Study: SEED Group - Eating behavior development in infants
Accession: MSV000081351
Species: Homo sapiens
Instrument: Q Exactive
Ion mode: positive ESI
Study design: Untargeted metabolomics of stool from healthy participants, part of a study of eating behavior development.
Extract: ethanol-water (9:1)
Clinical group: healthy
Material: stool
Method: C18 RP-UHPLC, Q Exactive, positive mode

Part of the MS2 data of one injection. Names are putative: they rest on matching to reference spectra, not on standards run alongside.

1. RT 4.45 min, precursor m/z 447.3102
m/z 69.0702; int 339; ann C5H9+
m/z 81.0700; int 753; ann C6H9+
m/z 93.0699; int 364; ann C7H9+
m/z 95.0855; int 658; ann C7H11+
m/z 107.0856; int 439; ann C8H11+
m/z 109.1012; int 829; ann C8H13+
m/z 119.0856; int 316; ann C9H11+
m/z 121.1012; int 421
m/z 125.0961; int 312; ann C8H13O+
m/z 145.1014; int 340; ann C11H13+
m/z 285.1845; int 381; ann C19H25O2+
m/z 393.2799; int 571; ann C27H37O2+ (loss of 3 H2O)
m/z 411.2897; int 1000; ann C27H39O3+ (loss of 2 H2O)
m/z 429.3014; int 618; ann C27H41O4+ (loss of H2O)
Result: Ion formula C27H43O5+; adduct and structure open.

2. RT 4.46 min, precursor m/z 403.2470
m/z 95.0856; int 133; ann C7H11+
m/z 145.1013; int 144; ann C11H13+
m/z 147.1169; int 142; ann C11H15+
m/z 159.1167; int 149; ann C12H15+
m/z 195.1169; int 140; ann C15H15+
m/z 197.1324; int 239; ann C15H17+
m/z 211.1483; int 153; ann C16H19+
m/z 257.1536; int 154; ann C17H21O2+
m/z 303.2098; int 188; ann C23H27+
m/z 321.2212; int 485; ann C23H29O+ (loss of CH6O4)
m/z 339.2322; int 539; ann C23H31O2+ (loss of CH2O2 + H2O)
m/z 349.2163; int 503; ann C24H29O2+ (loss of 3 H2O)
m/z 367.2270; int 1000; ann C24H31O3+ (loss of 2 H2O)
m/z 385.2379; int 308; ann C24H33O4+ (loss of H2O)
Result: Putatively Dehydrocholic acid (C24H34O5, [M+H]+): CC(CCC(=O)O)C1CCC2C3C(=O)CC4CC(=O)CCC4(C)C3CC(=O)C12C

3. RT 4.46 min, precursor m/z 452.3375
m/z 81.0700; int 301; ann C6H9+
m/z 85.0285; int 237; ann C4H5O2+
m/z 95.0855; int 533; ann C7H11+
m/z 107.0855; int 208; ann C8H11+
m/z 113.0960; int 230; ann C7H13O+
m/z 133.1011; int 201
m/z 145.1011; int 221; ann C11H13+
m/z 159.1168; int 209; ann C12H15+
m/z 187.1481; int 365; ann C14H19+
m/z 285.1845; int 236
m/z 363.2681; int 439; ann C26H35O+ (loss of H11NO4)
m/z 381.2786; int 1000; ann C26H37O2+ (loss of H9NO3)
m/z 399.2890; int 627; ann C26H39O3+ (loss of 2 H2O + NH3)
m/z 417.3000; int 250; ann C26H41O4+ (loss of H2O + NH3)
Result: Likely formula C26H42O5 ([M+NH4]+, ion C26H46NO5+). Likely class: Steroids and steroid derivatives.
